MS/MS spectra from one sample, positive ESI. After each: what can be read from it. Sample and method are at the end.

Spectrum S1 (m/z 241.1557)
213.1596 100 C11H21N2O2+
114.0915 21 C6H12NO+
214.1630 11
Tentative composition C12H21N2O3+. Likely class: Carboxylic acids and derivatives. Estimated probability 0.68. Observed at 9.0 min.

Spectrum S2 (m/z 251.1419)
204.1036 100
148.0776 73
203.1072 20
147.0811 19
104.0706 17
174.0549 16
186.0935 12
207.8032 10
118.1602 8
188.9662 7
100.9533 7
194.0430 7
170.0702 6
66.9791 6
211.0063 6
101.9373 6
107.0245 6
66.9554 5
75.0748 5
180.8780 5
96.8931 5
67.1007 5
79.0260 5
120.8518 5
No confident match or formula. Observed at 9.5 min.

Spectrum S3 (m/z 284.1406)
130.0653 100 C9H8N+ indolylmethyl (quinolinium)
170.0602 32 C11H8NO+
132.0809 24 C9H10N+ from *Cc1c[nH]c2ccccc12
222.9691 11
153.0662 6 C7H9N2O2+ from *C1NC(=O)C2CCCN2C1=O
131.0686 5
239.1180 4 C15H15N2O+
[M+H]+, C16H17N3O2, O=C1NC(Cc2c[nH]c3ccccc23)C(=O)N2CCCC12, cyclo(L-Trp-L-Pro) [level 2]. Class: Carboxylic acids and derivatives. Observed at 8.3 min.

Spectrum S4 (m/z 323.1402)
277.1334 100 C18H17N2O+
178.0864 60 C10H12NO2+
132.0809 55 C9H10N+
220.1120 25 C16H14N+
284.0657 14
278.1368 13
207.8002 6
130.0652 6 C9H8N+
89.9672 5
230.7715 4
282.3098 4
216.1087 4
158.0588 4
143.8751 4
143.8723 4
238.7575 4
249.1507 4
278.1145 4
143.0334 3
183.9324 3
125.0046 3
Ion C19H19N2O3+, likely [M+H]+ of C19H18N2O3; structure open. Likely class: Carboxylic acids and derivatives. Estimated probability 0.97. Observed at 9.8 min.

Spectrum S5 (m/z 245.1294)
120.0809 100 C8H10N+
217.1335 63 C13H17N2O+
218.0662 40
236.0767 37
181.0979 10 C9H13N2O2+
207.8046 9
89.9679 9
237.0803 7
132.0810 6 C9H10N+
218.1371 6
110.0070 6
125.9092 6
219.0671 6
155.1866 6
220.0632 6
109.9972 6
167.1973 5
162.0912 5 C10H12NO+
185.8844 5
132.8531 5
110.0360 5
103.1251 5
111.0477 5
189.8448 5
58.9313 5
237.2046 4
174.1992 4
115.8903 4
The ion is C14H17N2O2+. Estimated probability 0.99. Observed at 9.6 min.
Candidates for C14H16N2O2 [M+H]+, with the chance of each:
  cyclo(L-Phe-D-Pro), O=C1NC(Cc2ccccc2)C(=O)N2CCCC12 (25%)
  something else (75%)

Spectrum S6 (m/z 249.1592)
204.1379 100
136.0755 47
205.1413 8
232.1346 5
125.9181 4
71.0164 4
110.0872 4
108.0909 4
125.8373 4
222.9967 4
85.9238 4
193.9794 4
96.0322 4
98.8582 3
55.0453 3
Not annotated. Observed at 6.3 min.

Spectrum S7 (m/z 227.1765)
182.1539 100 C11H20NO+
199.1803 93 C11H23N2O+
154.1591 18 C10H20N+
86.0965 12 C5H12N+
183.1573 10
186.9560 10
200.1836 9
128.1071 7 C7H14NO+
204.9665 6
169.0971 6 C8H13N2O2+
141.1027 5 C7H13N2O+
89.9643 4
Ion C12H23N2O2+, likely [M+H]+ of C12H22N2O2; structure open. Likely class: Carboxylic acids and derivatives. Estimated probability 0.97. Observed at 10.4 min.
Candidates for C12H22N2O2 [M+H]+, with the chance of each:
  Cyclo(L-leucyl-leucyl), CC(C)CC1NC(=O)C(CC(C)C)NC1=O (28%)
  Cyclo-(Leu-Ile), CCC(C)C1N=C(O)C(CC(C)C)N=C1O (14%)
  cyclo(L-isoleucyl-isoleucyl), CCC(C)C1NC(=O)C(C(C)CC)NC1=O (7%)
  something else (51%)

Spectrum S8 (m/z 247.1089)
201.1019 100 C12H13N2O+
205.0968 29 C11H13N2O2+
188.0704 18 C11H10NO2+ from *C(Cc1c[nH]c2ccccc12)C(=O)O
130.0651 9 C9H8N+ indolylmethyl (quinolinium)
187.0864 8 C11H11N2O+
159.0915 7 C10H11N2+ tryptophan immonium
211.0863 5 C13H11N2O+
206.0334 5
224.0437 4
207.7983 3
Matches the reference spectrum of N-Acetyltryptophan. Formula C13H14N2O3, ion [M+H]+, structure CC(=O)NC(Cc1c[nH]c2ccccc12)C(=O)O. Belongs to Carboxylic acids and derivatives. Observed at 7.2 min.

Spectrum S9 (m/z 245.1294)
201.1022 100 C12H13N2O+
205.0970 30 C11H13N2O2+
218.1367 24
121.0843 23
188.0707 20 C11H10NO2+
120.0808 20 C8H10N+
187.0866 10 C11H11N2O+
159.0918 8 C10H11N2+
130.0652 8 C9H8N+
211.0865 5 C13H11N2O+
183.0918 4
The ion is C14H17N2O2+. Estimated probability 0.99. Observed at 7.8 min.

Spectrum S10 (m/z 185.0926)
157.0971 100 C7H13N2O2+
70.0652 23 C4H8N+
137.0711 15 C7H9N2O+
139.0866 11 C7H11N2O+
125.0713 7 C6H9N2O+
148.0391 6
Ion C8H13N2O3+, likely [M+H]+ of C8H12N2O3; structure open. Estimated probability 0.77. Observed at 1.6 min.
Candidates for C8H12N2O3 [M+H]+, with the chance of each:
  O=C1NC(CO)C(=O)N2CCCC12 (38%)
  O=C1C(CO)NC(=O)N2CCCC12 (4%)
  S,R,R-cyclo(Ala, OHPro), CC1N=C(O)C2CC(O)CN2C1=O (3%)
  something else (55%)

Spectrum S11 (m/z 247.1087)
201.1022 100 C12H13N2O+
205.0972 30 C11H13N2O2+
188.0707 20 C11H10NO2+ from *C(Cc1c[nH]c2ccccc12)C(=O)O
187.0866 10 C11H11N2O+
159.0917 8 C10H11N2+ tryptophan immonium
130.0652 7 C9H8N+ indolylmethyl (quinolinium)
218.1368 6
121.0843 5
211.0866 5 C13H11N2O+
120.0809 5
183.0916 4 C12H11N2+
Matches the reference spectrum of N-Acetyltryptophan. Formula C13H14N2O3, ion [M+H]+, structure CC(=O)NC(Cc1c[nH]c2ccccc12)C(=O)O. Class: Carboxylic acids and derivatives. Observed at 7.9 min.

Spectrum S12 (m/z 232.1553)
120.0656 100 C4H10NO3+
102.0550 32 C4H8NO2+
74.0601 15 C3H8NO+
186.1489 11 C10H20NO2+
168.1384 10 C10H18NO+
196.1327 9 C11H18NO2+
56.0495 5 C3H6N+
207.7912 4
89.9671 4
The ion is C11H22NO4+. Likely class: Carboxylic acids and derivatives. Estimated probability 1.00. Observed at 10.5 min.

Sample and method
Organism or sample type: Pseudonocardia
Strain: KRD164
Study: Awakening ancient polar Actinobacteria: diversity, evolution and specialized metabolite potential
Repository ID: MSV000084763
